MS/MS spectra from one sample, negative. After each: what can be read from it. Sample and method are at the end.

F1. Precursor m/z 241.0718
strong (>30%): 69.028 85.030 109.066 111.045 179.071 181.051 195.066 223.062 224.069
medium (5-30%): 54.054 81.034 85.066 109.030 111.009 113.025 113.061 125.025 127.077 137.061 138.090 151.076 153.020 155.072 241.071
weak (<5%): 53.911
The ion is C11H13O6-. Energy setting: 27.5.
Fragment ions: 241.071 = precursor; 224.069 = C11H12O5-•; 223.062 = C11H11O5-; 195.066 = C10H11O4-; 181.051 = C9H9O4-; 179.071 = C10H11O3-; 155.072 = C8H11O3-; 153.020 = C7H5O4-; 151.076 = C9H11O2-; 137.061 = C8H9O2-; 127.077 = C7H11O2-; 125.025 = C6H5O3-; 113.061 = C6H9O2-; 113.025 = C5H5O3-; 111.045 = C6H7O2-; 111.009 = C5H3O3-; 109.066 = C7H9O-; 109.030 = C6H5O2-; 85.066 = C5H9O-; 85.030 = C4H5O2-; 81.034 = C5H5O-

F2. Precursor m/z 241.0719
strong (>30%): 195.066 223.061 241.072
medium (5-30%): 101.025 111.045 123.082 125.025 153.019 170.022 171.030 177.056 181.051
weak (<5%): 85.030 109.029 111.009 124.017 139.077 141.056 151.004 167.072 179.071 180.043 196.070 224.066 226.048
The ion is C11H13O6-. Energy setting: 27.5.
Fragment ions: 241.072 = precursor; 223.061 = C11H11O5-; 195.066 = C10H11O4-; 181.051 = C9H9O4-; 179.071 = C10H11O3-; 177.056 = C10H9O3-; 171.030 = C7H7O5-; 167.072 = C9H11O3-; 153.019 = C7H5O4-; 139.077 = C8H11O2-; 125.025 = C6H5O3-; 123.082 = C8H11O-; 111.045 = C6H7O2-; 101.025 = C4H5O3-; 85.030 = C4H5O2-

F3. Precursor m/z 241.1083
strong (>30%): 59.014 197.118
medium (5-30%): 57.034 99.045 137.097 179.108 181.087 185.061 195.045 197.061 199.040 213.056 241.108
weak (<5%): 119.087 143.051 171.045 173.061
The ion is C12H17O5-. Energy setting: 27.5.
Fragment ions: 241.108 = precursor; 197.118 = C11H17O3-; 181.087 = C10H13O3-; 179.108 = C11H15O2-; 171.045 = C11H7O2-; 137.097 = C9H13O-; 99.045 = C5H7O2-; 59.014 = C2H3O2-; 57.034 = C3H5O-

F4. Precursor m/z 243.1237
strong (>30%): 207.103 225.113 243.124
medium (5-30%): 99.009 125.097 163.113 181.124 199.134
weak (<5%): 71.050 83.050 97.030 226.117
Putatively 4-Oxododecanedioic acid (C12H20O5, [M-H]-): C(=O)(O)CCC(=O)CCCCCCCC(=O)O Lipid shorthand: FA 12:2;O3. No standard was run, so an isomer is possible. (Organic acids and derivatives / Keto acids and derivatives). Energy setting: 27.5.
Fragment ions: 243.124 = precursor; 225.113 = C12H17O4-; 207.103 = C12H15O3-; 199.134 = C11H19O3-; 181.124 = C11H17O2-; 163.113 = C11H15O-; 125.097 = C8H13O-; 99.009 = C4H3O3-; 97.030 = C5H5O2-; 71.050 = C4H7O-

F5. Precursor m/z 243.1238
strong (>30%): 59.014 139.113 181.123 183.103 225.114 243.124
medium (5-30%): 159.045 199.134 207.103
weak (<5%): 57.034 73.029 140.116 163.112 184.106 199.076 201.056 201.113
The ion is C12H19O5-. Energy setting: 27.5.
Fragment ions: 243.124 = precursor; 225.114 = C12H17O4-; 207.103 = C12H15O3-; 201.113 = C10H17O4-; 199.134 = C11H19O3-; 183.103 = C10H15O3-; 181.123 = C11H17O2-; 159.045 = C10H7O2-; 139.113 = C9H15O-; 73.029 = C3H5O2-; 59.014 = C2H3O2-

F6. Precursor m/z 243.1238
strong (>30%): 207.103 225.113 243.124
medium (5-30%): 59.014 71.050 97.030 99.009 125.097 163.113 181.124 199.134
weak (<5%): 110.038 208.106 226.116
[M-H]- of 4-Oxododecanedioic acid (C12H20O5); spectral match. O=C(O)CCCCCCCC(=O)CCC(=O)O Lipid shorthand: FA 12:2;O3. Belongs to Organic acids and derivatives > Keto acids and derivatives. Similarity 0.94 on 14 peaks. Energy setting: 27.5.
Fragment ions: 243.124 = precursor; 225.113 = C12H17O4-; 207.103 = C12H15O3-; 199.134 = C11H19O3-; 181.124 = C11H17O2-; 163.113 = C11H15O-; 125.097 = C8H13O-; 99.009 = C4H3O3-; 97.030 = C5H5O2-; 71.050 = C4H7O-; 59.014 = C2H3O2- acetate or sugar cross-ring ion

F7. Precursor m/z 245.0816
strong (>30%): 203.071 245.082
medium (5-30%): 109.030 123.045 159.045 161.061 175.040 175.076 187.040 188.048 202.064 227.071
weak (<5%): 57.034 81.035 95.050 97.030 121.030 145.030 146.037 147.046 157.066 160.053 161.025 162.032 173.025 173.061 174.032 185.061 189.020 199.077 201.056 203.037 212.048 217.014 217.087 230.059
The ion is C14H13O4-. Energy setting: 27.5.
Fragment ions: 245.082 = precursor; 227.071 = C14H11O3-; 217.087 = C13H13O3-; 203.071 = C12H11O3-; 202.064 = C12H10O3-•; 201.056 = C12H9O3-; 199.077 = C13H11O2-; 188.048 = C11H8O3-•; 187.040 = C11H7O3-; 185.061 = C12H9O2-; 175.076 = C11H11O2-; 175.040 = C10H7O3-; 173.061 = C11H9O2-; 161.061 = C10H9O2-; 161.025 = C9H5O3-; 160.053 = C10H8O2-•; 159.045 = C10H7O2-; 157.066 = C11H9O-; 147.046 = C9H7O2-; 146.037 = C9H6O2-•; 145.030 = C9H5O2-; 123.045 = C7H7O2-; 121.030 = C7H5O2-; 109.030 = C6H5O2-; 97.030 = C5H5O2-; 95.050 = C6H7O-; 81.035 = C5H5O-; 57.034 = C3H5O-

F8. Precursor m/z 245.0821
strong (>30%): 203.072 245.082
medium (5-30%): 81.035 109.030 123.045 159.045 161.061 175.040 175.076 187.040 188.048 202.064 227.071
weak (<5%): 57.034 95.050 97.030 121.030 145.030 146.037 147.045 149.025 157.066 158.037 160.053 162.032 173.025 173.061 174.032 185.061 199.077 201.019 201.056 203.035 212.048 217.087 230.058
The ion is C14H13O4-. Energy setting: 27.5.
Fragment ions: 245.082 = precursor; 227.071 = C14H11O3-; 217.087 = C13H13O3-; 203.072 = C12H11O3-; 203.035 = C11H7O4-; 202.064 = C12H10O3-•; 201.056 = C12H9O3-; 199.077 = C13H11O2-; 188.048 = C11H8O3-•; 187.040 = C11H7O3-; 185.061 = C12H9O2-; 175.076 = C11H11O2-; 175.040 = C10H7O3-; 173.061 = C11H9O2-; 161.061 = C10H9O2-; 160.053 = C10H8O2-•; 159.045 = C10H7O2-; 157.066 = C11H9O-; 149.025 = C8H5O3-; 147.045 = C9H7O2-; 145.030 = C9H5O2-; 123.045 = C7H7O2-; 121.030 = C7H5O2-; 109.030 = C6H5O2-; 95.050 = C6H7O-; 81.035 = C5H5O-; 57.034 = C3H5O-

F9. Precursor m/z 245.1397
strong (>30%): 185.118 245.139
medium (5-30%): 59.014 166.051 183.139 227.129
The ion is C12H21O5-. Likely class: Hydroxy acids and derivatives. Energy setting: 27.5.
Fragment ions: 245.139 = precursor; 227.129 = C12H19O4-; 185.118 = C10H17O3-; 183.139 = C11H19O2-; 59.014 = C2H3O2-

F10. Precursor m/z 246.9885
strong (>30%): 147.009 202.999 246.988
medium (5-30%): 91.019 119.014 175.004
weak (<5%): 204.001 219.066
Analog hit: Brevifolincarboxylic acid | O=C1CC(C(=O)O)c2c1oc(=O)c1cc(O)c(O)c(O)c21 | [M-H]- | delta -44.0262 | -C2H4O. Formula C11H4O7, [M-H]-. The formula is firmer than the structure. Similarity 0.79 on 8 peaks. Energy setting: 27.5.

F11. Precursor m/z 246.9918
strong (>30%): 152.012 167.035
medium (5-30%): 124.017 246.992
C8H7O7S-; most likely C8H8O7S as [M-H]-. No structure assigned. Likely class: Benzene and substituted derivatives. Energy setting: 27.5.
Fragment ions: 246.992 = precursor; 167.035 = C8H7O4-; 152.012 = C7H4O4-•
Chance of each structure for C8H8O7S [M-H]-: 12% COC(=O)c1ccc(O)c(OS(=O)(=O)O)c1 (in silico); 9% COC(=O)c1ccc(OS(=O)(=O)O)c(O)c1 (in silico); 79% none of these

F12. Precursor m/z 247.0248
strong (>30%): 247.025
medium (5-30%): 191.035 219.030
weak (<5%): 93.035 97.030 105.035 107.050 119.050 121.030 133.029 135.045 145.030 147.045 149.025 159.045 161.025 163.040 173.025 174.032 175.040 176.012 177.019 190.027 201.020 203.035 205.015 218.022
The ion is C12H7O6-. Energy setting: 27.5.
Fragment ions: 247.025 = precursor; 219.030 = C11H7O5-; 203.035 = C11H7O4-; 191.035 = C10H7O4-; 190.027 = C10H6O4-•; 175.040 = C10H7O3-; 163.040 = C9H7O3-; 161.025 = C9H5O3-; 149.025 = C8H5O3-; 147.045 = C9H7O2-; 145.030 = C9H5O2-

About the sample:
Organism listed for the study: Callistemon rigidus
Acquired on: Q Exactive
Title: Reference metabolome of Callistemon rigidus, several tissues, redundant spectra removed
